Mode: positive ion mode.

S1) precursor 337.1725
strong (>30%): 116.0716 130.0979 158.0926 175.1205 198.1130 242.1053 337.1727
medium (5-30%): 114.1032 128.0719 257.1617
Likely formula C12H24N4O7 ([M+H]+, ion C12H25N4O7+). (p = 0.93). Retention time: 0.3 min.
Peak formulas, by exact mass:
  337.1727: precursor
  257.1617: C11H21N4O3+ (loss of CH4O4)
  198.1130: C10H16NO3+
  175.1205: C6H15N4O2+
  158.0926: C6H12N3O2+
  130.0979: C5H12N3O+
  128.0719: C6H10NO2+
  116.0716: C5H10NO2+
  114.1032: C5H12N3+
Candidates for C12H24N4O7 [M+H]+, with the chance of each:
  N2-Fructopyranosylarginine, N=C(N)NCCCC(NCC1(O)OCC(O)C(O)C1O)C(=O)O 0.17
  NC(N)=NCCCC(NC(C=O)C(O)C(O)C(O)CO)C(=O)O (in silico) 0.08
  NC(N)=NCCCC(NC1C(O)OC(CO)C(O)C1O)C(=O)O 0.07
  NC(N)=NCCCC(NCC(=O)C(O)C(O)C(O)CO)C(=O)O 0.06
  something else 0.62

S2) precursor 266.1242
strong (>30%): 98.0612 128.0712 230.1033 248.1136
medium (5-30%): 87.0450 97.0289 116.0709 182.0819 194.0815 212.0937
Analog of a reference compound (O=CC(NCC(O)C(O)CO)C(O)C(O)C(O)CO); mass difference -18.0106, -H2O. That gives C10H20NO7+. The formula is firmer than the structure. Retention time: 0.3 min.
Peak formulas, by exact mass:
  248.1136: C10H18NO6+ (loss of H2O)
  230.1033: C10H16NO5+ (loss of 2 H2O)
  212.0937: C10H14NO4+ (loss of 3 H2O)
  194.0815: C10H12NO3+ (loss of H8O4)
  182.0819: C9H12NO3+ (loss of CH8O4)
  128.0712: C6H10NO2+
  116.0709: C5H10NO2+
  98.0612: C5H8NO+
  97.0289: C5H5O2+
  87.0450: C4H7O2+

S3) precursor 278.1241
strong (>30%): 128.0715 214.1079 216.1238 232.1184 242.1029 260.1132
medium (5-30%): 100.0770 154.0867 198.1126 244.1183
Likely formula C11H19NO7 ([M+H]+, ion C11H20NO7+). Likely class: Carboxylic acids and derivatives. (p = 0.98). Retention time: 0.3 min.
Peak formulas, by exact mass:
  260.1132: C11H18NO6+ (loss of H2O)
  242.1029: C11H16NO5+ (loss of 2 H2O)
  232.1184: C10H18NO5+ (loss of CH2O2)
  216.1238: C10H18NO4+ (loss of CH2O3)
  214.1079: C10H16NO4+ (loss of CH2O2 + H2O)
  198.1126: C10H16NO3+ (loss of CH4O4)
  154.0867: C8H12NO2+
  128.0715: C6H10NO2+
  100.0770: C5H10NO+
Candidates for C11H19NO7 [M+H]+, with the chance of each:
  O=C(CN1CCCC1C(=O)O)C(O)C(O)C(O)CO 0.25
  O=C(O)C1CCCN1CC1(O)OCC(O)C(O)C1O 0.12
  N-(1-Deoxy-1-fructosyl)proline, O=C(O)C1CCCN1CC1(O)OC(CO)C(O)C1O 0.07
  O=C(O)C1CCCN1C1C(O)OC(CO)C(O)C1O 0.05
  something else 0.51

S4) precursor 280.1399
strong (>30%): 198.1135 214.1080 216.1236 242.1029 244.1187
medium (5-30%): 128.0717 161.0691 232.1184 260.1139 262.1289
Likely formula C11H21NO7 ([M+H]+, ion C11H22NO7+). Likely class: Carboxylic acids and derivatives. (p = 0.95). Retention time: 0.4 min.
Peak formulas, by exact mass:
  262.1289: C11H20NO6+ (loss of H2O)
  244.1187: C11H18NO5+ (loss of 2 H2O)
  232.1184: C10H18NO5+ (loss of CH4O2)
  216.1236: C10H18NO4+ (loss of CH2O2 + H2O)
  214.1080: C10H16NO4+ (loss of CH6O3)
  198.1135: C10H16NO3+ (loss of CH6O4)
  128.0717: C6H10NO2+
Candidates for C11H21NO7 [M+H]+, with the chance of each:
  CC(C)C(NCC(=O)C(O)C(O)C(O)CO)C(=O)O 0.22
  N-(1-Deoxy-1-fructosyl)valine, CC(C)C(NCC1(O)OC(CO)C(O)C1O)C(=O)O 0.20
  N-(1-deoxy-fructopyranos-1-yl)-valine betaine, CC(C)C(NCC1(O)OCC(O)C(O)C1O)C(=O)O 0.19
  CC(C)C(NC(C=O)C(O)C(O)C(O)CO)C(=O)O 0.08
  something else 0.31

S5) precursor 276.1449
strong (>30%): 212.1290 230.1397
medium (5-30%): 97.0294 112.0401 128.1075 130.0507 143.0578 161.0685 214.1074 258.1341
The ion is C12H22NO6+. Likely class: Carboxylic acids and derivatives. (p = 1.00). Retention time: 0.4 min.
Peak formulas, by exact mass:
  258.1341: C12H20NO5+ (loss of H2O)
  230.1397: C11H20NO4+ (loss of CH2O2)
  214.1074: C10H16NO4+ (loss of C2H6O2)
  212.1290: C11H18NO3+ (loss of CH2O2 + H2O)
  130.0507: C5H8NO3+
  128.1075: C7H14NO+
  112.0401: C5H6NO2+
  97.0294: C5H5O2+

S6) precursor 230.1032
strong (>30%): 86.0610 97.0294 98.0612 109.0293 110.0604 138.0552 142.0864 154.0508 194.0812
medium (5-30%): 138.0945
The ion is C10H16NO5+. (p = 0.99). Retention time: 0.4 min.
Peak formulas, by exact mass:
  194.0812: C10H12NO3+ (loss of 2 H2O)
  154.0508: C7H8NO3+ (loss of C3H8O2)
  142.0864: C7H12NO2+ (loss of C3H4O3)
  138.0552: C7H8NO2+ (loss of C3H8O3)
  110.0604: C6H8NO+
  109.0293: C6H5O2+
  98.0612: C5H8NO+
  97.0294: C5H5O2+
  86.0610: C4H8NO+
Candidates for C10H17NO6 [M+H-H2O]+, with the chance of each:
  1-[(2,3,4,5-tetrahydroxyoxan-2-yl)methyl]pyrrolidin-2-one, O=C1CCCN1CC1(O)OCC(O)C(O)C1O 0.21
  something else 0.79

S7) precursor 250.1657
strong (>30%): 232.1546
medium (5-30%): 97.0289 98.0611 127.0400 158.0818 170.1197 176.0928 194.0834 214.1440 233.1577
Likely formula C11H23NO5 ([M+H]+, ion C11H24NO5+). Likely class: Organooxygen compounds. (p = 0.97). Retention time: 0.4 min.
Peak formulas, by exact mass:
  232.1546: C11H22NO4+ (loss of H2O)
  214.1440: C11H20NO3+ (loss of 2 H2O)
  176.0928: C7H14NO4+ (loss of C4H10O)
  127.0400: C6H7O3+
  98.0611: C5H8NO+
  97.0289: C5H5O2+
Candidates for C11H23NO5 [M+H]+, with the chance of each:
  3,4,5,6-tetrahydroxy-2-(pentylamino)hexanal, CCCCCNC(C=O)C(O)C(O)C(O)CO 0.17
  CC(C)CCNC(C=O)C(O)C(O)C(O)CO (in silico) 0.06
  CC(C)CCNCC1OC(O)(CO)C(O)C1O 0.04
  something else 0.73

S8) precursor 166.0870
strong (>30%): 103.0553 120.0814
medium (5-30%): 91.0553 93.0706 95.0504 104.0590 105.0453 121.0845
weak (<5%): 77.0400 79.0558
Level 2: Phenylalanine | C9H11NO2 | [M+H]+ | NC(Cc1ccccc1)C(=O)O. (Carboxylic acids and derivatives). Retention time: 0.5 min.
Peak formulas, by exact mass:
  120.0814: C8H10N+ phenylalanine immonium
  103.0553: C8H7+ (loss of CH5NO2)
  95.0504: C6H7O+ (loss of C3H5NO)
  93.0706: C7H9+ (*Cc1ccccc1)
  91.0553: C7H7+ benzyl/tropylium

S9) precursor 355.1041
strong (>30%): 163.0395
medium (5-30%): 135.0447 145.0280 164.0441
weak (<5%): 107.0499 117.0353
C16H18O9, seen as [M+H]+. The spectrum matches Chlorogenic Acid, O=C(C=Cc1ccc(O)c(O)c1)OC1CC(O)(C(=O)O)CC(O)C1O (MSI level 2). Alternative with the same formula: Cryptochlorogenic acid (O=C(C=Cc1ccc(O)c(O)c1)OC1C(O)CC(O)(C(=O)O)CC1O). Class: Organic oxygen compounds / Organooxygen compounds. Retention time: 1.9 min.
Peak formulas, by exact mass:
  163.0395: C9H7O3+
  145.0280: C9H5O2+
  135.0447: C8H7O2+

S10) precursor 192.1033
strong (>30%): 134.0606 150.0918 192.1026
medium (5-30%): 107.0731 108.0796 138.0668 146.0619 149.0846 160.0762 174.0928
The ion is C11H14NO2+. Likely class: Pyridines and derivatives. (p = 1.00). Retention time: 2.7 min.
Peak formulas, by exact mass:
  192.1026: precursor
  174.0928: C11H12NO+ (loss of H2O)
  160.0762: C10H10NO+ (loss of CH4O)
  150.0918: C9H12NO+ (loss of C2H2O)
  149.0846: C9H11NO+•
  134.0606: C8H8NO+ (loss of C3H6O)
  107.0731: C7H9N+•

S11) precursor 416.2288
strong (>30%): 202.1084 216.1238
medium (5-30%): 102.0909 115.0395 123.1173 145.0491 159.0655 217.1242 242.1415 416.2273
Likely formula C20H33NO8 ([M+H]+, ion C20H34NO8+). (p = 0.98). Retention time: 3.4 min.
Peak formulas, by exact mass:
  416.2273: precursor
  216.1238: C10H18NO4+
  202.1084: C9H16NO4+
  159.0655: C7H11O4+
  145.0491: C6H9O4+
  123.1173: C9H15+
  115.0395: C5H7O3+
  102.0909: C5H12NO+
Candidates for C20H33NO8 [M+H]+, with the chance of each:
  COC(=O)CCC(=O)OCCN1C(C)(C)CC(OC(=O)CCC(=O)O)CC1(C)C (in silico) 0.17
  something else 0.83

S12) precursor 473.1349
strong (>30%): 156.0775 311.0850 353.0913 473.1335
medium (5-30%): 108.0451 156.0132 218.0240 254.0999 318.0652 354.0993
Likely formula C18H24N4O9S ([M+H]+, ion C18H25N4O9S+). Likely class: Benzene and substituted derivatives. (p = 0.98). Retention time: 3.7 min.
Peak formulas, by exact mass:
  473.1335: precursor
  354.0993: C11H20N3O8S+
  318.0652: C12H16NO7S+
  156.0775: C6H10N3O2+
  108.0451: C6H6NO+
Candidates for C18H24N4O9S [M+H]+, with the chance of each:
  COc1cc(NS(=O)(=O)c2ccc(NC3OC(CO)C(O)C(O)C3O)cc2)nc(OC)n1 (in silico) 0.18
  something else 0.82

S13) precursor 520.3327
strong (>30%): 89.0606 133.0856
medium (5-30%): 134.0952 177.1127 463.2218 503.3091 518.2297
Formula C22H46O12, ion [M+NH4]+. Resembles undecaethylene glycol (O(CCOCCO)CCOCCOCCOCCOCCOCCOCCOCCOCCO) but not peak for peak; possibly an isomer. Class: Organooxygen compounds. Retention time: 3.7 min.
Peak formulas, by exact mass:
  503.3091: C22H47O12+ (loss of NH3)
  177.1127: C8H17O4+
  133.0856: C6H13O3+
  89.0606: C4H9O2+

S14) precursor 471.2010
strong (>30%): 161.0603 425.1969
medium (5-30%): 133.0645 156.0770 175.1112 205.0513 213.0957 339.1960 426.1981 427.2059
Level 3: C26H30O8 | [M+H]+ | Limonin or isomer | CC1(C)OC2CC(=O)OCC23C1CC(=O)C1(C)C3CCC2(C)C(c3ccoc3)OC(=O)C3OC321. Compound class: Lipids and lipid-like molecules > Prenol lipids. Retention time: 3.7 min.
Peak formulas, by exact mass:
  425.1969: C25H29O6+ (loss of CH2O2)
  339.1960: C22H27O3+
  205.0513: C11H9O4+
  161.0603: C10H9O2+
  133.0645: C9H9O+

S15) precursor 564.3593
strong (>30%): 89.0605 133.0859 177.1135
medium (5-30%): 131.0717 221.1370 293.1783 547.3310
[M+NH4]+ of C24H50O13. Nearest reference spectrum dodecaethylene glycol, OCCOCCOCCOCCOCCOCCOCCOCCOCCOCCOCCOCCO; the fit is partial, so an isomer is as likely. (Organic oxygen compounds / Organooxygen compounds). Retention time: 3.8 min.
Peak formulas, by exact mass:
  177.1135: C8H17O4+
  133.0859: C6H13O3+
  131.0717: C6H11O3+
  89.0605: C4H9O2+

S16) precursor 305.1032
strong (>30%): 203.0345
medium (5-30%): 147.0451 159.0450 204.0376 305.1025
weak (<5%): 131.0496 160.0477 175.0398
C16H16O6, seen as [M+H]+. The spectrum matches Oxypeucedanin, CC(C)(O)C(O)COc1c2ccoc2cc2oc(=O)ccc12 (MSI level 2). Compound class: Phenylpropanoids and polyketides / Coumarins and derivatives. Retention time: 4.5 min.
Peak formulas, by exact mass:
  305.1025: precursor
  203.0345: C11H7O4+ (*Oc1c2ccoc2cc2oc(=O)ccc12)
  175.0398: C10H7O3+
  159.0450: C10H7O2+
  147.0451: C9H7O2+
  131.0496: C9H7O+

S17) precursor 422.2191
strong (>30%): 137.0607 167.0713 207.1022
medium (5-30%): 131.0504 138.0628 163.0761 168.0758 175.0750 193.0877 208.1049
Likely formula C22H28O7 ([M+NH4]+, ion C22H32NO7+). Likely class: Diarylheptanoids. (p = 0.98). Retention time: 4.8 min.
Peak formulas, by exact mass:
  207.1022: C12H15O3+
  193.0877: C11H13O3+
  175.0750: C11H11O2+
  167.0713: C9H11O3+
  163.0761: C10H11O2+
  137.0607: C8H9O2+
  131.0504: C9H7O+
Candidates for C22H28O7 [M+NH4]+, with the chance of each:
  COc1cc(CCC(O)CC(=O)CCc2cc(OC)c(O)c(OC)c2)ccc1O 0.43
  something else 0.57

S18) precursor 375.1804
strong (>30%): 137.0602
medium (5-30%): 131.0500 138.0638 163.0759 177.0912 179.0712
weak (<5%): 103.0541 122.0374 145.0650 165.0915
C21H26O6, seen as [M+H]+. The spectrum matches Hexahydrocurcumin, COc1cc(CCC(=O)CC(O)CCc2ccc(O)c(OC)c2)ccc1O (MSI level 2). Class: Diarylheptanoids. Retention time: 4.8 min.
Peak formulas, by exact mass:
  179.0712: C10H11O3+
  177.0912: C11H13O2+
  165.0915: C10H13O2+
  163.0759: C10H11O2+
  145.0650: C10H9O+
  137.0602: C8H9O2+ (*Cc1ccc(O)c(OC)c1)
  131.0500: C9H7O+

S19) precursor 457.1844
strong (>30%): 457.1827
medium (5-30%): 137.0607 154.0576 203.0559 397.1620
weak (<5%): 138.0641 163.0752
The ion is C23H30NaO8+. (p = 0.91). Retention time: 5.0 min.
Peak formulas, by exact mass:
  457.1827: precursor
  397.1620: C21H26NaO6+ (loss of C2H4O2)
  203.0559: C8H11O6+
  163.0752: C10H11O2+
  137.0607: C8H9O2+

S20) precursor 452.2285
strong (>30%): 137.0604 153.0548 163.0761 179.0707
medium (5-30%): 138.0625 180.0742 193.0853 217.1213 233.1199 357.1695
Likely formula C23H30O8 ([M+NH4]+, ion C23H34NO8+). Likely class: Diarylheptanoids. (p = 1.00). Retention time: 5.0 min.
Peak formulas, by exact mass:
  357.1695: C21H25O5+ (loss of C2H9NO3)
  179.0707: C10H11O3+
  163.0761: C10H11O2+
  153.0548: C8H9O3+
  137.0604: C8H9O2+

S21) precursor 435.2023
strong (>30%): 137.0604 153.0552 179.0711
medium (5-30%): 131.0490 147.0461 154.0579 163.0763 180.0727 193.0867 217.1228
Likely formula C23H30O8 ([M+H]+, ion C23H31O8+). Likely class: Diarylheptanoids. (p = 0.99). Retention time: 5.0 min.
Peak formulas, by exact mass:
  217.1228: C14H17O2+
  193.0867: C11H13O3+
  179.0711: C10H11O3+
  163.0763: C10H11O2+
  153.0552: C8H9O3+
  137.0604: C8H9O2+
  131.0490: C9H7O+

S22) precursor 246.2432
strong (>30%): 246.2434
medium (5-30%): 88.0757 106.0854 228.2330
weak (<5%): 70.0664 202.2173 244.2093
The ion is C14H32NO2+. (p = 1.00). Retention time: 5.1 min.
Peak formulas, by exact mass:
  246.2434: precursor
  228.2330: C14H30NO+ (loss of H2O)
  202.2173: C12H28NO+ (loss of C2H4O)

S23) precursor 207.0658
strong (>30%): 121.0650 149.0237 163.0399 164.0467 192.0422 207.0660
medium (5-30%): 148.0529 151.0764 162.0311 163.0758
Neutral formula C11H10O4 ([M+H]+); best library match Citropten, SMILES COc1cc(OC)c2ccc(=O)oc2c1. No standard was run, so an isomer is possible. (Phenylpropanoids and polyketides > Coumarins and derivatives). Retention time: 5.1 min.
Peak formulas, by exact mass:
  207.0660: precursor
  192.0422: C10H8O4+•
  164.0467: C9H8O3+•
  163.0758: C10H11O2+ (loss of CO2)
  163.0399: C9H7O3+ (loss of C2H4O)
  162.0311: C9H6O3+•
  151.0764: C9H11O2+ (loss of C2O2)
  149.0237: C8H5O3+ (loss of C3H6O)
  148.0529: C9H8O2+•
  121.0650: C8H9O+ (loss of C3H2O3)

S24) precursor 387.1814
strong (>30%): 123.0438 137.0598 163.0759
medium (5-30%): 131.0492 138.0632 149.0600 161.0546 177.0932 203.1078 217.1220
The ion is C22H27O6+. Likely class: Diarylheptanoids. (p = 1.00). Retention time: 5.6 min.
Peak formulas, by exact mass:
  217.1220: C14H17O2+
  203.1078: C13H15O2+
  163.0759: C10H11O2+
  149.0600: C9H9O2+
  137.0598: C8H9O2+
  131.0492: C9H7O+
  123.0438: C7H7O2+
Candidates, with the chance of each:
  COc1cc(CCC(C=CCCc2ccc(O)c(O)c2)OC(C)=O)ccc1O as [M+H]+ (in silico) 0.09
  COc1cc(CCC(CC(O)CCc2ccc(O)c(O)c2)OC(C)=O)ccc1O as [M+H-H2O]+ (in silico) 0.03
  something else 0.88

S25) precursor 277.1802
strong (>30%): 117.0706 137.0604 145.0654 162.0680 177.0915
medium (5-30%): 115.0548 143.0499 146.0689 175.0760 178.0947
[M+H-H2O]+, C17H26O4, CCCCCC(O)CC(=O)CCc1ccc(O)c(OC)c1, 6-Gingerol [level 2]. (Benzenoids / Phenols). Retention time: 5.7 min.
Peak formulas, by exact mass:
  177.0915: C11H13O2+
  175.0760: C11H11O2+
  162.0680: C10H10O2+•
  145.0654: C10H9O+
  143.0499: C10H7O+
  137.0604: C8H9O2+
  117.0706: C9H9+
  115.0548: C9H7+

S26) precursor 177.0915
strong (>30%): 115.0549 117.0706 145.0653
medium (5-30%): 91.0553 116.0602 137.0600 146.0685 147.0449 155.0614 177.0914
The ion is C11H13O2+. (p = 1.00). Retention time: 5.7 min.
Peak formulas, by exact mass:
  177.0914: precursor
  147.0449: C9H7O2+ (loss of C2H6)
  145.0653: C10H9O+ (loss of CH4O)
  137.0600: C8H9O2+ (loss of C3H4)
  117.0706: C9H9+ (loss of C2H4O2)
  115.0549: C9H7+ (loss of C2H6O2)
  91.0553: C7H7+ (loss of C4H6O2)
Candidates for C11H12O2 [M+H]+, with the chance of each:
  4-buta-1,3-dienyl-2-methoxyphenol, C=CC=Cc1ccc(O)c(OC)c1 0.11
  something else 0.89

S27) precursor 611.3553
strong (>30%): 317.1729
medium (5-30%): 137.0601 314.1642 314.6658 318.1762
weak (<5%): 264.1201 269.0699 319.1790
The ion is C34H52NaO8+. Likely class: Phenols. (p = 1.00). Retention time: 5.7 min.
Peak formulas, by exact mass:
  317.1729: C17H26NaO4+
  137.0601: C8H9O2+

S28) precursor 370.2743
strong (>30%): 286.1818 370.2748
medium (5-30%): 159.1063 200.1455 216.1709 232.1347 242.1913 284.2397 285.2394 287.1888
The ion is C24H36NO2+. (p = 0.99). Retention time: 6.0 min.
Peak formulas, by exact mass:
  370.2748: precursor
  287.1888: C18H25NO2+•
  286.1818: C18H24NO2+ (loss of C6H12)
  284.2397: C20H30N+ (loss of C4H6O2)
  242.1913: C17H24N+
  232.1347: C14H18NO2+
  200.1455: C14H18N+

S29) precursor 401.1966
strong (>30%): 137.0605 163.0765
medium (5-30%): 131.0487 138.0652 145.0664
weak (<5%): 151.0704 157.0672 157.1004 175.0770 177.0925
The ion is C23H29O6+. Likely class: Diarylheptanoids. (p = 1.00). Retention time: 6.0 min.
Peak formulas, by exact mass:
  177.0925: C11H13O2+
  163.0765: C10H11O2+
  145.0664: C10H9O+
  137.0605: C8H9O2+
  131.0487: C9H7O+
Candidates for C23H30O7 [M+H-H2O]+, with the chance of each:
  COc1cc(CCC(O)CC(CCc2ccc(O)c(OC)c2)OC(C)=O)ccc1O 0.15
  something else 0.85

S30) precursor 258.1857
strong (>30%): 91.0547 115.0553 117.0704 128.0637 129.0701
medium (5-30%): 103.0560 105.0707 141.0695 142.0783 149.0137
The ion is C17H24NO+. (p = 0.99). Retention time: 6.5 min.
Peak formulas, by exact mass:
  142.0783: C11H10+•
  141.0695: C11H9+
  129.0701: C10H9+
  117.0704: C9H9+
  115.0553: C9H7+
  105.0707: C8H9+
  91.0547: C7H7+

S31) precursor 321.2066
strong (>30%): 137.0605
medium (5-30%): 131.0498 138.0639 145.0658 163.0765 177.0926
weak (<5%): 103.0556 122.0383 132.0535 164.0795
The ion is C19H29O4+. (p = 1.00). Retention time: 7.1 min.
Peak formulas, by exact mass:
  177.0926: C11H13O2+
  163.0765: C10H11O2+
  145.0658: C10H9O+
  137.0605: C8H9O2+
  131.0498: C9H7O+

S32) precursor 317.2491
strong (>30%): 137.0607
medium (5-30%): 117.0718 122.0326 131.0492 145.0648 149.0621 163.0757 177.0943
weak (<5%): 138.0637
The ion is C21H33O2+. (p = 1.00). Retention time: 7.1 min.
Peak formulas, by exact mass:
  163.0757: C10H11O2+
  145.0648: C10H9O+
  137.0607: C8H9O2+
  131.0492: C9H7O+
Candidates, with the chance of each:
  CCCCCCCCCC=CC(O)CCc1ccc(O)c(OC)c1 as [M+H-H2O]+ (in silico) 0.06
  1-(4-hydroxy-3-methoxyphenyl)tetradecane-3,5-diol, CCCCCCCCCC(O)CC(O)CCc1ccc(O)c(OC)c1 as [M+H-2H2O]+ 0.05
  something else 0.89

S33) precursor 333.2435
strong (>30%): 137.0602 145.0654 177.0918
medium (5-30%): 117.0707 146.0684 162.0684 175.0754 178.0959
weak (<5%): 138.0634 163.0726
Level 2: 10-Gingerol | C21H34O4 | [M+H-H2O]+ | CCCCCCCCCC(O)CC(=O)CCc1ccc(O)c(OC)c1 Branching and double-bond position are not determined by this spectrum. Class: Benzenoids / Phenols. Retention time: 7.3 min.
Peak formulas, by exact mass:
  177.0918: C11H13O2+
  162.0684: C10H10O2+•
  145.0654: C10H9O+
  137.0602: C8H9O2+
  117.0707: C9H9+

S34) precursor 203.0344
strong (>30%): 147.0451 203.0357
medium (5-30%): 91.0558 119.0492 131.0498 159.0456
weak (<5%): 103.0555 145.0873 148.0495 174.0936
The ion is C11H7O4+. Likely class: Coumarins and derivatives. (p = 1.00). Retention time: 8.0 min.
Peak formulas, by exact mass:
  203.0357: precursor
  159.0456: C10H7O2+ (loss of CO2)
  147.0451: C9H7O2+ (loss of C2O2)
  131.0498: C9H7O+ (loss of C2O3)
  119.0492: C8H7O+ (loss of C3O3)

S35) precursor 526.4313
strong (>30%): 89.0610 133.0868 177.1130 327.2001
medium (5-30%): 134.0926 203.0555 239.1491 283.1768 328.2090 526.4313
Likely formula C27H56O8 ([M+NH4]+, ion C27H60NO8+). Likely class: Organooxygen compounds. (p = 0.97). Retention time: 8.1 min.
Peak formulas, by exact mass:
  526.4313: precursor
  283.1768: C12H27O7+
  239.1491: C10H23O6+
Candidates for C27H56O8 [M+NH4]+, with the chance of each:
  CCCCCCCCCCCCCOCCOCCOCCOCCOCCOCCOCCO 0.19
  CCCCCCCCCCCC(C)OCCOCCOCCOCCOCCOCCOCCO (in silico) 0.10
  something else 0.71

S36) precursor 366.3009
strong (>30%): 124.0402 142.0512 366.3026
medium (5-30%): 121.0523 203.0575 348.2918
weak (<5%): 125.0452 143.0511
Likely formula C22H39NO3 ([M+H]+, ion C22H40NO3+). (p = 0.92). Retention time: 8.5 min.
Peak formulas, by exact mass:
  366.3026: precursor
  348.2918: C22H38NO2+ (loss of H2O)
  142.0512: C6H8NO3+
  124.0402: C6H6NO2+

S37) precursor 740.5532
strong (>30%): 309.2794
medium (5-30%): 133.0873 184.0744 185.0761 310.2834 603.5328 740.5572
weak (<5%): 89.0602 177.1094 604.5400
Likely formula C38H74O12 ([M+NH4]+, ion C38H78NO12+). Likely class: Fatty Acyls. (p = 0.95). Retention time: 9.0 min.
Peak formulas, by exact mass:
  740.5572: precursor
  309.2794: C20H37O2+
  184.0744: C9H12O4+•
  133.0873: C6H13O3+
Candidates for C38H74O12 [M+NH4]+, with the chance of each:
  CCCCCCCCC=CCCCCCCCC(=O)OCCOCCOCCOCCOCCOCCOCCOCCOCCOCCO (in silico) 0.22
  something else 0.78

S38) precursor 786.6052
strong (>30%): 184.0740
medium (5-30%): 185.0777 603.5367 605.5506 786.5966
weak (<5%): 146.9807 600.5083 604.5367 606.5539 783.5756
The ion is C44H85NO8P+. Likely class: Glycerophospholipids. (p = 0.98). Retention time: 9.2 min.
Peak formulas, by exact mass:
  786.5966: precursor
  605.5506: C39H73O4+
  603.5367: C39H71O4+
  184.0740: C5H15NO4P+

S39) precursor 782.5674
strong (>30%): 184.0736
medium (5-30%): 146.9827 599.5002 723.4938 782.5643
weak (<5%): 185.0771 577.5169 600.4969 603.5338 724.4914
The ion is C42H82NNaO8P+. Likely class: Glycerophospholipids. (p = 0.97). Retention time: 9.3 min.
Peak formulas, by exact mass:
  782.5643: precursor
  724.4914: C38H72NNaO8P+ (loss of C4H10)
  723.4938: C39H73NaO8P+ (loss of C3H9N)
  146.9827: C2H5NaO4P+

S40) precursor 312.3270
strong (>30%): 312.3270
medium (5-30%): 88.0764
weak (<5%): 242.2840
Likely formula C20H41NO ([M+H]+, ion C20H42NO+). (p = 0.99). Retention time: 9.4 min.
Peak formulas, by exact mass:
  312.3270: precursor
  242.2840: C16H36N+ (loss of C4H6O)
  88.0764: C4H10NO+
Candidates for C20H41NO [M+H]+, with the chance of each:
  N-hexadecylbutanamide, CCCCCCCCCCCCCCCCNC(=O)CCC 0.21
  N-hexadecyl-2-methylpropanamide, CCCCCCCCCCCCCCCCNC(=O)C(C)C 0.03
  something else 0.76

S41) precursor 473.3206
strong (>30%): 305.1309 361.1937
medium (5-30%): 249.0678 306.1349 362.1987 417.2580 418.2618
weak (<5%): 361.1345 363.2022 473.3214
Likely formula C29H45O3P ([M+H]+, ion C29H46O3P+). Likely class: Benzene and substituted derivatives. (p = 0.94). Retention time: 9.8 min.
Peak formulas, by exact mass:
  473.3214: precursor
  417.2580: C25H38O3P+ (loss of C4H8)
  361.1937: C21H30O3P+
  305.1309: C17H22O3P+
  249.0678: C13H14O3P+
Candidates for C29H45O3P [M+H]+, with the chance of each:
  CC(C)(C)c1ccc(OP(C)(=O)Oc2ccc(C(C)(C)C)cc2C(C)(C)C)c(C(C)(C)C)c1 0.25
  bis(2,4-ditert-butylphenyl) methyl phosphite, COP(Oc1ccc(C(C)(C)C)cc1C(C)(C)C)Oc1ccc(C(C)(C)C)cc1C(C)(C)C 0.14
  Cc1cc(C(C)(C)C)c(OP(O)Oc2ccc(C(C)(C)C)cc2C(C)(C)C)c(C(C)(C)C)c1 0.11
  something else 0.50

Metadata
Source given for the study: food metagenome
Acquired on: maXis
Study design: Untargeted LC-MS/MS metabolomics of non-fermented liquid foods and beverages such as sauces, juices, milks and sodas, from the Global FoodOmics project. Samples are ethanol extracts of diverse food items, with blanks and a standard mix as controls.
This injection: material: Tea_leaf_presweetened_with_sugar; extract: ethanol; method: C18 RP-UHPLC, positive mode, maXis Impact
Project: GFOP - Food - Plate8 normalLQ
Tags: Global FoodOmics, GFOP, food, beverage, liquid, metabolome
